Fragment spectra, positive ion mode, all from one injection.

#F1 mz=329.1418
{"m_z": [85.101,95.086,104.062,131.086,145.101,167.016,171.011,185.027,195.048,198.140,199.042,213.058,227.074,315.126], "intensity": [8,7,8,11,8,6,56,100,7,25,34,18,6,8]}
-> Tentative: 10phiC10SPC (C16H24O5S, [M+H]+), O=C(O)CCCCCCCCCc1ccc(S(=O)(=O)O)cc1, or a close isomer. Retention time: 467 s.
Peaks: m/z 85.101 C6H13+; m/z 95.086 C7H11+; m/z 131.086 C10H11+ (C6H14O5S lost); m/z 145.101 C11H13+ (C5H12O5S lost); m/z 167.016 C8H7O2S+ (C8H18O3 lost); m/z 171.011 C7H7O3S+ (C9H18O2 lost); m/z 185.027 C8H9O3S+ (C8H16O2 lost); m/z 195.048 C10H11O2S+ (C6H14O3 lost); m/z 199.042 C9H11O3S+ (C7H14O2 lost); m/z 213.058 C10H13O3S+ (C6H12O2 lost); m/z 227.074 C11H15O3S+ (C5H10O2 lost)

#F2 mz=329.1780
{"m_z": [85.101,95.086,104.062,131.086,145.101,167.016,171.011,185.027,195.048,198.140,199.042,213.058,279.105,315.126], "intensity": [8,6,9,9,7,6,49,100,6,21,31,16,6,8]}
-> Likely formula C17H28O4S ([M+H]+, ion C17H29O4S+). Estimated probability 0.94. Retention time: 469 s.
Structure candidates for C17H28O4S [M+H]+, most likely first: O=S(=O)(O)c1ccc(CCCCCCCCCCCO)cc1 (in silico): 12%; none of these: 88%
Peaks: m/z 85.101 C6H13+; m/z 95.086 C7H11+; m/z 131.086 C10H11+ (C7H18O4S lost); m/z 145.101 C11H13+ (C6H16O4S lost); m/z 167.016 C8H7O2S+ (C9H22O2 lost); m/z 171.011 C7H7O3S+ (C10H22O lost); m/z 185.027 C8H9O3S+ (C9H20O lost); m/z 198.140 C15H18+•; m/z 199.042 C9H11O3S+ (C8H18O lost); m/z 213.058 C10H13O3S+ (C7H16O lost)

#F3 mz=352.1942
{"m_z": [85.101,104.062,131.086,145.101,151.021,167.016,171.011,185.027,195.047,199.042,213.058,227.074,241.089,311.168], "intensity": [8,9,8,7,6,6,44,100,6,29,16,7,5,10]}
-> Ion formula probably C19H30NO3S+. Estimated probability 0.85. Retention time: 469 s.
Peaks: m/z 85.101 C6H13+; m/z 131.086 C10H11+; m/z 145.101 C11H13+; m/z 151.021 C8H7OS+; m/z 167.016 C8H7O2S+ (C11H23NO lost); m/z 171.011 C7H7O3S+ (C12H23N lost); m/z 185.027 C8H9O3S+ (C11H21N lost); m/z 195.047 C10H11O2S+ (C9H19NO lost); m/z 199.042 C9H11O3S+ (C10H19N lost); m/z 213.058 C10H13O3S+ (C9H17N lost); m/z 227.074 C11H15O3S+ (C8H15N lost); m/z 241.089 C12H17O3S+ (C7H13N lost); m/z 311.168 C17H27O3S+ (C2H3N lost)

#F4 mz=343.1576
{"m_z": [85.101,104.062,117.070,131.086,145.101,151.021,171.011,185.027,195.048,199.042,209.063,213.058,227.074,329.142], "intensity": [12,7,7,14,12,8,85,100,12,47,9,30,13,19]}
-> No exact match. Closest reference: 10phiC10SPC, O=C(O)CCCCCCCCCc1ccc(S(=O)(=O)O)cc1 ([M+H]+ 329.1417), shifted by +14.0157 (+CH2). So [M+H]+ of C17H26O5S. Suggests one more CH2 (methylated form or homolog). Treat the relationship as a lead only. Retention time: 508 s.
Peaks: m/z 85.101 C6H13+; m/z 117.070 C9H9+; m/z 131.086 C10H11+; m/z 145.101 C11H13+ (C6H14O5S lost); m/z 151.021 C8H7OS+ (C9H20O4 lost); m/z 171.011 C7H7O3S+ (C10H20O2 lost); m/z 185.027 C8H9O3S+ (C9H18O2 lost); m/z 195.048 C10H11O2S+ (C7H16O3 lost); m/z 199.042 C9H11O3S+ (C8H16O2 lost); m/z 209.063 C11H13O2S+ (C6H14O3 lost); m/z 213.058 C10H13O3S+ (C7H14O2 lost); m/z 227.074 C11H15O3S+ (C6H12O2 lost)

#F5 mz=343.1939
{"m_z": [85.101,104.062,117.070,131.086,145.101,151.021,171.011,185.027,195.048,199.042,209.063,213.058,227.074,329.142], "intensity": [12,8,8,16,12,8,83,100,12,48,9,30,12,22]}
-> Likely formula C18H30O4S ([M+H]+, ion C18H31O4S+). Estimated probability 0.96. Retention time: 509 s.
Structure candidates for C18H30O4S [M+H]+, most likely first: O=S(=O)(O)c1ccc(CCCCCCCCCCCCO)cc1 (in silico): 13%; none of these: 87%
Peaks: m/z 85.101 C6H13+; m/z 117.070 C9H9+; m/z 131.086 C10H11+; m/z 145.101 C11H13+ (C7H18O4S lost); m/z 151.021 C8H7OS+ (C10H24O3 lost); m/z 171.011 C7H7O3S+ (C11H24O lost); m/z 185.027 C8H9O3S+ (C10H22O lost); m/z 199.042 C9H11O3S+ (C9H20O lost); m/z 213.058 C10H13O3S+ (C8H18O lost); m/z 227.074 C11H15O3S+ (C7H16O lost)

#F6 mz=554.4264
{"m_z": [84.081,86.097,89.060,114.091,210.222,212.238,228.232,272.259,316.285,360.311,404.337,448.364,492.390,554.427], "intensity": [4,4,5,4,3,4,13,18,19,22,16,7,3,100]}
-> Likely formula C28H59NO9 ([M+H]+, ion C28H60NO9+). Estimated probability 0.76. Retention time: 522 s.
Structure candidates for C28H59NO9 [M+H]+, most likely first: CCCCCCCCCCN(CCOCCOCCOCCO)CCOCCOCCOCCOCCO (in silico): 21%; none of these: 79%
Peaks: m/z 84.081 C5H10N+; m/z 86.097 C5H12N+; m/z 89.060 C4H9O2+; m/z 114.091 C6H12NO+; m/z 210.222 C14H28N+; m/z 212.238 C14H30N+; m/z 228.232 C14H30NO+; m/z 272.259 C16H34NO2+; m/z 316.285 C18H38NO3+; m/z 360.311 C20H42NO4+ (C8H18O5 lost); m/z 404.337 C22H46NO5+ (C6H14O4 lost); m/z 448.364 C24H50NO6+ (C4H10O3 lost); m/z 492.390 C26H54NO7+ (C2H6O2 lost); m/z 554.427 precursor

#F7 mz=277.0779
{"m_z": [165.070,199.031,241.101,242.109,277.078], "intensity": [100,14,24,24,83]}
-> Ion formula C19H14Cl+; adduct and structure open. Estimated probability 0.97. Retention time: 536 s.
Peaks: m/z 165.070 C13H9+ (C6H5Cl lost); m/z 199.031 C13H8Cl+ (C6H6 lost); m/z 241.101 C19H13+ (HCl lost); m/z 242.109 C19H14+•; m/z 277.078 precursor

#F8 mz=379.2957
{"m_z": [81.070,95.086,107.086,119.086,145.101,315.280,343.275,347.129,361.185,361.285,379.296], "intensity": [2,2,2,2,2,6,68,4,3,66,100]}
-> Likely formula C22H38N2O3 ([M+H]+, ion C22H39N2O3+). Estimated probability 0.84. Retention time: 541 s.
Structure candidates for C22H38N2O3 [M+H]+, most likely first: O=C(O)C=CC(CCCCCCCCCCCCCCO)Nc1ccc[nH]1 (in silico): 13%; CCCCCC(O)C=CC1C(O)CC2C=C(CCNCC(=O)N(C)C)CC21: 9%; CCCCCC(O)C=CC1C(O)CC2N=C(CCCCC(=O)N(C)C)CC21: 8%; none of these: 70%
Peaks: m/z 315.280 C21H35N2+ (CH2O2 + H2O lost); m/z 343.275 C22H35N2O+ (2 H2O lost); m/z 361.285 C22H37N2O2+ (H2O lost); m/z 379.296 precursor

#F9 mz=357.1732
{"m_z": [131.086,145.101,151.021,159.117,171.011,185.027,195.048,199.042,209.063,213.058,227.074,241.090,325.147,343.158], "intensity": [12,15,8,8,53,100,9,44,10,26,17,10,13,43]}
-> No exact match. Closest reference: 10phiC10SPC, O=C(O)CCCCCCCCCc1ccc(S(=O)(=O)O)cc1 ([M+H]+ 329.1417), shifted by +28.0313 (+C2H4). Formula C18H28O5S, [M+H]+. Treat the relationship as a lead only. Retention time: 545 s.
Peaks: m/z 131.086 C10H11+; m/z 145.101 C11H13+; m/z 151.021 C8H7OS+; m/z 159.117 C12H15+ (C6H14O5S lost); m/z 171.011 C7H7O3S+ (C11H22O2 lost); m/z 185.027 C8H9O3S+ (C10H20O2 lost); m/z 195.048 C10H11O2S+ (C8H18O3 lost); m/z 199.042 C9H11O3S+ (C9H18O2 lost); m/z 209.063 C11H13O2S+ (C7H16O3 lost); m/z 213.058 C10H13O3S+ (C8H16O2 lost); m/z 227.074 C11H15O3S+ (C7H14O2 lost); m/z 241.090 C12H17O3S+ (C6H12O2 lost)

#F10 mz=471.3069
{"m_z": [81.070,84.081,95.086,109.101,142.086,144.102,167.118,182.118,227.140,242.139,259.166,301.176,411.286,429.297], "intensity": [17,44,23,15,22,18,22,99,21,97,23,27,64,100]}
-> Likely formula C24H42N2O7 ([M+H]+, ion C24H43N2O7+). Class: Carboxylic acids and derivatives. Estimated probability 0.86. Retention time: 547 s.
Peaks: m/z 81.070 C6H9+; m/z 84.081 C5H10N+; m/z 95.086 C7H11+; m/z 109.101 C8H13+; m/z 142.086 C7H12NO2+; m/z 144.102 C7H14NO2+; m/z 167.118 C9H15N2O+; m/z 182.118 C10H16NO2+; m/z 227.140 C11H19N2O3+; m/z 242.139 C12H20NO4+; m/z 259.166 C12H23N2O4+; m/z 301.176 C14H25N2O5+ (C10H18O2 lost); m/z 411.286 C22H39N2O5+ (C2H4O2 lost); m/z 429.297 C22H41N2O6+ (C2H2O lost)

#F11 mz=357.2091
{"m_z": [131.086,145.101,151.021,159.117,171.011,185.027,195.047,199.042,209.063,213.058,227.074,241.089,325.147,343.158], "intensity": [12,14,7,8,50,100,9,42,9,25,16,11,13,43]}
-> Likely formula C19H32O4S ([M+H]+, ion C19H33O4S+). Estimated probability 0.95. Retention time: 548 s.
Peaks: m/z 131.086 C10H11+; m/z 145.101 C11H13+; m/z 151.021 C8H7OS+; m/z 159.117 C12H15+ (C7H18O4S lost); m/z 171.011 C7H7O3S+ (C12H26O lost); m/z 185.027 C8H9O3S+ (C11H24O lost); m/z 195.047 C10H11O2S+ (C9H22O2 lost); m/z 199.042 C9H11O3S+ (C10H22O lost); m/z 213.058 C10H13O3S+ (C9H20O lost); m/z 227.074 C11H15O3S+ (C8H18O lost); m/z 241.089 C12H17O3S+ (C7H16O lost)

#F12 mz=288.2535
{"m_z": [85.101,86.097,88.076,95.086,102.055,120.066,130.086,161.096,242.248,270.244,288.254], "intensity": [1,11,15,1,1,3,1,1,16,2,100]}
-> Likely formula C16H33NO3 ([M+H]+, ion C16H34NO3+). Estimated probability 0.95. Retention time: 548 s.
Structure candidates for C16H33NO3 [M+H]+, most likely first: 2-[dodecyl(2-hydroxyethyl)amino]acetic acid, CCCCCCCCCCCCN(CCO)CC(=O)O: 12%; none of these: 88%
Peaks: m/z 86.097 C5H12N+; m/z 88.076 C4H10NO+; m/z 95.086 C7H11+ (C9H23NO3 lost); m/z 102.055 C4H8NO2+ (C12H26O lost); m/z 120.066 C4H10NO3+ (C12H24 lost); m/z 130.086 C6H12NO2+ (C10H22O lost); m/z 242.248 C15H32NO+ (CH2O2 lost); m/z 270.244 C16H32NO2+ (H2O lost); m/z 288.254 precursor

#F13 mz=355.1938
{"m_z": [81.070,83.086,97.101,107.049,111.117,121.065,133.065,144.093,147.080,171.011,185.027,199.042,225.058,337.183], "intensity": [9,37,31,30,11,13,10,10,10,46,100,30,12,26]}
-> Ion formula probably C19H31O4S+. Estimated probability 0.79. Retention time: 551 s.
Peaks: m/z 81.070 C6H9+; m/z 83.086 C6H11+; m/z 97.101 C7H13+; m/z 107.049 C7H7O+; m/z 111.117 C8H15+; m/z 121.065 C8H9O+; m/z 133.065 C9H9O+; m/z 147.080 C10H11O+; m/z 171.011 C7H7O3S+ (C12H24O lost); m/z 185.027 C8H9O3S+ (C11H22O lost); m/z 199.042 C9H11O3S+ (C10H20O lost); m/z 225.058 C11H13O3S+ (C8H18O lost); m/z 337.183 C19H29O3S+ (H2O lost)

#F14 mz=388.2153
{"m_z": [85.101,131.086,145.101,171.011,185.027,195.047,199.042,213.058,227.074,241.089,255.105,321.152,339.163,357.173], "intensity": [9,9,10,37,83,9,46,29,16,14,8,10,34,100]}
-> Likely formula C19H30O5S ([M+NH4]+, ion C19H34NO5S+). Estimated probability 0.96. Retention time: 552 s.
Peaks: m/z 85.101 C6H13+; m/z 131.086 C10H11+; m/z 145.101 C11H13+; m/z 171.011 C7H7O3S+; m/z 185.027 C8H9O3S+; m/z 195.047 C10H11O2S+ (C9H23NO3 lost); m/z 199.042 C9H11O3S+ (C10H23NO2 lost); m/z 213.058 C10H13O3S+ (C9H21NO2 lost); m/z 227.074 C11H15O3S+ (C8H19NO2 lost); m/z 241.089 C12H17O3S+ (C7H17NO2 lost); m/z 255.105 C13H19O3S+ (C6H15NO2 lost); m/z 321.152 C18H25O3S+ (CH9NO2 lost); m/z 339.163 C18H27O4S+ (CH7NO lost); m/z 357.173 C18H29O5S+ (CH5N lost)

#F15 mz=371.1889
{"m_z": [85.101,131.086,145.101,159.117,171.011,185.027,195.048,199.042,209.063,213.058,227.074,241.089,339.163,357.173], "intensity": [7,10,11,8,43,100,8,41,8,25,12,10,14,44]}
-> Likely formula C19H30O5S ([M+H]+, ion C19H31O5S+). Class: Benzene and substituted derivatives. Estimated probability 1.00. Retention time: 556 s.
Peaks: m/z 85.101 C6H13+; m/z 131.086 C10H11+; m/z 145.101 C11H13+; m/z 159.117 C12H15+; m/z 171.011 C7H7O3S+; m/z 185.027 C8H9O3S+ (C11H22O2 lost); m/z 195.048 C10H11O2S+ (C9H20O3 lost); m/z 199.042 C9H11O3S+ (C10H20O2 lost); m/z 209.063 C11H13O2S+ (C8H18O3 lost); m/z 213.058 C10H13O3S+ (C9H18O2 lost); m/z 227.074 C11H15O3S+ (C8H16O2 lost); m/z 241.089 C12H17O3S+ (C7H14O2 lost); m/z 339.163 C18H27O4S+ (CH4O lost); m/z 357.173 C18H29O5S+ (CH2 lost)

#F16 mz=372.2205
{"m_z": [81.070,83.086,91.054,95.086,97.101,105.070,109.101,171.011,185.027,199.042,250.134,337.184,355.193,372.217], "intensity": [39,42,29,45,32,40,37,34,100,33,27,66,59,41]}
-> Ion formula C19H34NO4S+; adduct and structure open. Estimated probability 0.98. Retention time: 559 s.
Peaks: m/z 81.070 C6H9+; m/z 83.086 C6H11+; m/z 91.054 C7H7+; m/z 95.086 C7H11+; m/z 97.101 C7H13+; m/z 105.070 C8H9+; m/z 109.101 C8H13+; m/z 171.011 C7H7O3S+; m/z 185.027 C8H9O3S+ (C11H25NO lost); m/z 199.042 C9H11O3S+ (C10H23NO lost); m/z 337.184 C19H29O3S+ (H2O + NH3 lost); m/z 355.193 C19H31O4S+ (NH3 lost); m/z 372.217 precursor

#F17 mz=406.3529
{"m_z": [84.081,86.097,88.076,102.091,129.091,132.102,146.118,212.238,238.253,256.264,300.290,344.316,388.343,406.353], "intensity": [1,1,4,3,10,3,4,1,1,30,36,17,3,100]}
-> Ion formula C22H48NO5+; adduct and structure open. Estimated probability 0.99. Retention time: 568 s.
Peaks: m/z 88.076 C4H10NO+; m/z 102.091 C5H12NO+; m/z 129.091 C7H13O2+; m/z 132.102 C6H14NO2+; m/z 146.118 C7H16NO2+; m/z 256.264 C16H34NO+ (C6H14O4 lost); m/z 300.290 C18H38NO2+ (C4H10O3 lost); m/z 344.316 C20H42NO3+ (C2H6O2 lost); m/z 388.343 C22H46NO4+ (H2O lost); m/z 406.353 precursor

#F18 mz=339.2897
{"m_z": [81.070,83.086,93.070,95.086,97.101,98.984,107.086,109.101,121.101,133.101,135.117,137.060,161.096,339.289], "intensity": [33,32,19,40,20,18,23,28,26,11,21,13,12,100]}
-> Ion formula C21H39O3+; adduct and structure open. Estimated probability 1.00. Retention time: 579 s.
Peaks: m/z 81.070 C6H9+; m/z 83.086 C6H11+; m/z 93.070 C7H9+; m/z 95.086 C7H11+; m/z 97.101 C7H13+; m/z 107.086 C8H11+; m/z 109.101 C8H13+; m/z 121.101 C9H13+; m/z 133.101 C10H13+; m/z 135.117 C10H15+; m/z 137.060 C8H9O2+; m/z 161.096 C11H13O+ (C10H26O2 lost); m/z 339.289 precursor

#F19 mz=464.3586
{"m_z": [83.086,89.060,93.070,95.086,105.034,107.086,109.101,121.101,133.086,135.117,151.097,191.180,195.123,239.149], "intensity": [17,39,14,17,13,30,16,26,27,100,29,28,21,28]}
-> Ion formula C24H50NO7+; adduct and structure open. Estimated probability 0.90. Retention time: 589 s.
Peaks: m/z 83.086 C6H11+; m/z 93.070 C7H9+; m/z 95.086 C7H11+; m/z 105.034 C7H5O+; m/z 107.086 C8H11+; m/z 109.101 C8H13+; m/z 121.101 C9H13+; m/z 135.117 C10H15+; m/z 151.097 C6H15O4+; m/z 191.180 C14H23+; m/z 195.123 C8H19O5+; m/z 239.149 C10H23O6+

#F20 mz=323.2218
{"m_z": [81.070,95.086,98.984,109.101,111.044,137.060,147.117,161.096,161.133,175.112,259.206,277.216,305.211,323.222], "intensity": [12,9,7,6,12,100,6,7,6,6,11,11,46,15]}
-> Level 3: related to the [M+H]+ ion of 5-(1,2,4a,5-tetramethyl-7-oxo-3,4,8,8a-tetrahydro-2H-naphthalen-1-yl)-3-methylpentanoic acid, CC1=CC(=O)CC2C1(C)CCC(C)C2(C)CCC(C)CC(=O)O, with +O -CH2 (+1.9793 Da). That gives C19H30O4 ([M+H]+). The formula is firmer than the structure. Retention time: 591 s.
Peaks: m/z 81.070 C6H9+; m/z 95.086 C7H11+; m/z 109.101 C8H13+; m/z 111.044 C6H7O2+; m/z 137.060 C8H9O2+ (C11H22O2 lost); m/z 147.117 C11H15+ (C8H16O4 lost); m/z 161.096 C11H13O+ (C8H18O3 lost); m/z 161.133 C12H17+ (C7H14O4 lost); m/z 175.112 C12H15O+ (C7H16O3 lost); m/z 259.206 C18H27O+ (CH2O2 + H2O lost); m/z 305.211 C19H29O3+ (H2O lost); m/z 323.222 precursor

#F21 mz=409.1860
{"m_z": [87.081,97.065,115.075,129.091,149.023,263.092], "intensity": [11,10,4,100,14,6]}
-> Likely formula C21H28O8 ([M+H]+, ion C21H29O8+). Estimated probability 0.87. Retention time: 599 s.
Structure candidates for C21H28O8 [M+H]+, most likely first: COC(=O)CCCCCOC(=O)c1ccccc1C(=O)OCCCCCC(=O)O (in silico): 10%; none of these: 90%
Peaks: m/z 87.081 C5H11O+; m/z 97.065 C6H9O+; m/z 129.091 C7H13O2+; m/z 149.023 C8H5O3+; m/z 263.092 C14H15O5+ (C7H14O3 lost)

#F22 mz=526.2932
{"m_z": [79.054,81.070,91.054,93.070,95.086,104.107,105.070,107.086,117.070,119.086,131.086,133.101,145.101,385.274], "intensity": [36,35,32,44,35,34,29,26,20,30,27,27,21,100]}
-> Ion formula C27H45NO7P+; adduct and structure open. Class: Glycerophospholipids. Estimated probability 1.00. Retention time: 604 s.
Peaks: m/z 79.054 C6H7+; m/z 81.070 C6H9+; m/z 91.054 C7H7+; m/z 93.070 C7H9+; m/z 95.086 C7H11+; m/z 104.107 C5H14NO+; m/z 105.070 C8H9+; m/z 107.086 C8H11+; m/z 117.070 C9H9+; m/z 119.086 C9H11+; m/z 131.086 C10H11+; m/z 133.101 C10H13+; m/z 145.101 C11H13+; m/z 385.274 C25H37O3+ (C2H8NO4P lost)

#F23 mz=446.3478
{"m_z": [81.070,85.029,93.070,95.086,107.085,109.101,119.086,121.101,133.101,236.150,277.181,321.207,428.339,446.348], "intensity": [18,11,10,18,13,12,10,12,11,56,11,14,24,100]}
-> [M+H]+ of LDGTS 14:0, C24H47NO6 (rule-based lipid annotation). Retention time: 607 s.
Peaks: m/z 81.070 C6H9+; m/z 85.029 C4H5O2+; m/z 93.070 C7H9+; m/z 95.086 C7H11+; m/z 107.085 C8H11+; m/z 109.101 C8H13+; m/z 119.086 C9H11+; m/z 121.101 C9H13+; m/z 133.101 C10H13+; m/z 236.150 C10H22NO5+; m/z 446.348 precursor

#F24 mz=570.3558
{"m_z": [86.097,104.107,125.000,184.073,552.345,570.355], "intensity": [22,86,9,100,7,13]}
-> LPC 22:5, C30H52NO7P, [M+H]+; lysophosphatidylcholine by its class-specific fragments. Retention time: 612 s.
Peaks: m/z 86.097 C5H12N+; m/z 104.107 C5H14NO+; m/z 125.000 C2H6O4P+; m/z 184.073 C5H15NO4P+; m/z 552.345 C30H51NO6P+ (H2O lost); m/z 570.355 precursor

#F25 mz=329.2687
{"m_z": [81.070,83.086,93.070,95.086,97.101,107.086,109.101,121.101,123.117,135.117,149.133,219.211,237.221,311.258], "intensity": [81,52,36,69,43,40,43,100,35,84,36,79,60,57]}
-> Ion formula C19H37O4+; adduct and structure open. Estimated probability 1.00. Retention time: 619 s.
Peaks: m/z 81.070 C6H9+; m/z 83.086 C6H11+; m/z 93.070 C7H9+; m/z 95.086 C7H11+; m/z 97.101 C7H13+; m/z 107.086 C8H11+; m/z 109.101 C8H13+; m/z 121.101 C9H13+; m/z 123.117 C9H15+; m/z 135.117 C10H15+ (C9H22O4 lost); m/z 149.133 C11H17+ (C8H20O4 lost); m/z 219.211 C16H27+ (C3H10O4 lost); m/z 237.221 C16H29O+ (C3H8O3 lost); m/z 311.258 C19H35O3+ (H2O lost)

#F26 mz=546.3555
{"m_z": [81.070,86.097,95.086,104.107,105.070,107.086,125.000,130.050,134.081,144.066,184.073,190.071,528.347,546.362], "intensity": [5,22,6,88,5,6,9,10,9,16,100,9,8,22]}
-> Fragments are those of a lysophosphatidylcholine. Mass fits LPC 20:3, C28H52NO7P, as [M+H]+. Retention time: 619 s.
Peaks: m/z 81.070 C6H9+; m/z 86.097 C5H12N+; m/z 95.086 C7H11+; m/z 104.107 C5H14NO+; m/z 105.070 C8H9+; m/z 107.086 C8H11+; m/z 125.000 C2H6O4P+; m/z 130.050 C5H8NO3+; m/z 134.081 C5H12NO3+; m/z 144.066 C6H10NO3+; m/z 184.073 C5H15NO4P+; m/z 546.362 precursor

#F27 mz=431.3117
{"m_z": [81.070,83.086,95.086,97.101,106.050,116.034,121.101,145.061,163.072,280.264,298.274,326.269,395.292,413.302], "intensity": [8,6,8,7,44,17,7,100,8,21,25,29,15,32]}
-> Likely formula C22H42N2O6 ([M+H]+, ion C22H43N2O6+). Class: Carboxylic acids and derivatives. Estimated probability 0.98. Retention time: 623 s.
Structure candidates for C22H42N2O6 [M+H]+, most likely first: N-3-hydroxy-13-methyl-hexadecanoyl glycyl-serine, CC(C)CCCCCCCCCCCC(O)CC(=O)NCC(=O)NC(CO)C(=O)O: 30%; CCCCCCCCCCCCCCC(O)CC(=O)NCC(=O)NC(CO)C(=O)O (in silico): 3%; CCCC(C)CCCCCCCCCC(O)CC(=O)NCC(=O)NC(CO)C(=O)O: 3%; none of these: 64%
Peaks: m/z 81.070 C6H9+; m/z 83.086 C6H11+; m/z 95.086 C7H11+; m/z 97.101 C7H13+; m/z 106.050 C3H8NO3+; m/z 116.034 C4H6NO3+; m/z 121.101 C9H13+; m/z 145.061 C5H9N2O3+; m/z 163.072 C5H11N2O4+; m/z 280.264 C18H34NO+ (C4H9NO5 lost); m/z 298.274 C18H36NO2+ (C4H7NO4 lost); m/z 326.269 C19H36NO3+ (C3H7NO3 lost); m/z 413.302 C22H41N2O5+ (H2O lost)

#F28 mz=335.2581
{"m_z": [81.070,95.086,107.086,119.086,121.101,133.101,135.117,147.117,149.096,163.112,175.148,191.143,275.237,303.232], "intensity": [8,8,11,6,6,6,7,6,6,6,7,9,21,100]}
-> Likely formula C21H34O3 ([M+H]+, ion C21H35O3+). Estimated probability 0.89. Retention time: 665 s.
Peaks: m/z 81.070 C6H9+; m/z 95.086 C7H11+; m/z 107.086 C8H11+; m/z 119.086 C9H11+; m/z 121.101 C9H13+; m/z 133.101 C10H13+; m/z 135.117 C10H15+; m/z 147.117 C11H15+ (C10H20O3 lost); m/z 149.096 C10H13O+ (C11H22O2 lost); m/z 163.112 C11H15O+ (C10H20O2 lost); m/z 175.148 C13H19+ (C8H16O3 lost); m/z 191.143 C13H19O+ (C8H16O2 lost); m/z 275.237 C19H31O+ (C2H4O2 lost); m/z 303.232 C20H31O2+ (CH4O lost)

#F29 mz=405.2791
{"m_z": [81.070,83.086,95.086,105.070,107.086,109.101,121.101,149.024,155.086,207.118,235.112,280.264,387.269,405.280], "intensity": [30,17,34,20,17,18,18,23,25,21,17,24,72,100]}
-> Ion formula C28H37O2+; adduct and structure open. Estimated probability 0.97. Retention time: 671 s.
Peaks: m/z 81.070 C6H9+; m/z 83.086 C6H11+; m/z 95.086 C7H11+; m/z 105.070 C8H9+; m/z 107.086 C8H11+; m/z 109.101 C8H13+; m/z 121.101 C9H13+; m/z 155.086 C12H11+; m/z 207.118 C16H15+ (C12H22O2 lost); m/z 235.112 C17H15O+ (C11H22O lost); m/z 387.269 C28H35O+ (H2O lost); m/z 405.280 precursor

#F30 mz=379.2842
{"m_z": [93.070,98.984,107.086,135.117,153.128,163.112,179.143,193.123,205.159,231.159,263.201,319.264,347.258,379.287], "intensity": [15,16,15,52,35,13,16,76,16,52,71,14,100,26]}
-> Ion formula C23H39O4+; adduct and structure open. Estimated probability 0.96. Retention time: 699 s.
Peaks: m/z 93.070 C7H9+; m/z 107.086 C8H11+; m/z 135.117 C10H15+; m/z 153.128 C10H17O+; m/z 163.112 C11H15O+; m/z 179.143 C12H19O+; m/z 193.123 C12H17O2+ (C11H22O2 lost); m/z 205.159 C14H21O+ (C9H18O3 lost); m/z 231.159 C12H23O4+ (C11H16 lost); m/z 263.201 C17H27O2+ (C6H12O2 lost); m/z 319.264 C21H35O2+ (C2H4O2 lost); m/z 347.258 C22H35O3+ (CH4O lost); m/z 379.287 precursor

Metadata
Source given for the study: environmental samples
Acquired on: Q Exactive
Study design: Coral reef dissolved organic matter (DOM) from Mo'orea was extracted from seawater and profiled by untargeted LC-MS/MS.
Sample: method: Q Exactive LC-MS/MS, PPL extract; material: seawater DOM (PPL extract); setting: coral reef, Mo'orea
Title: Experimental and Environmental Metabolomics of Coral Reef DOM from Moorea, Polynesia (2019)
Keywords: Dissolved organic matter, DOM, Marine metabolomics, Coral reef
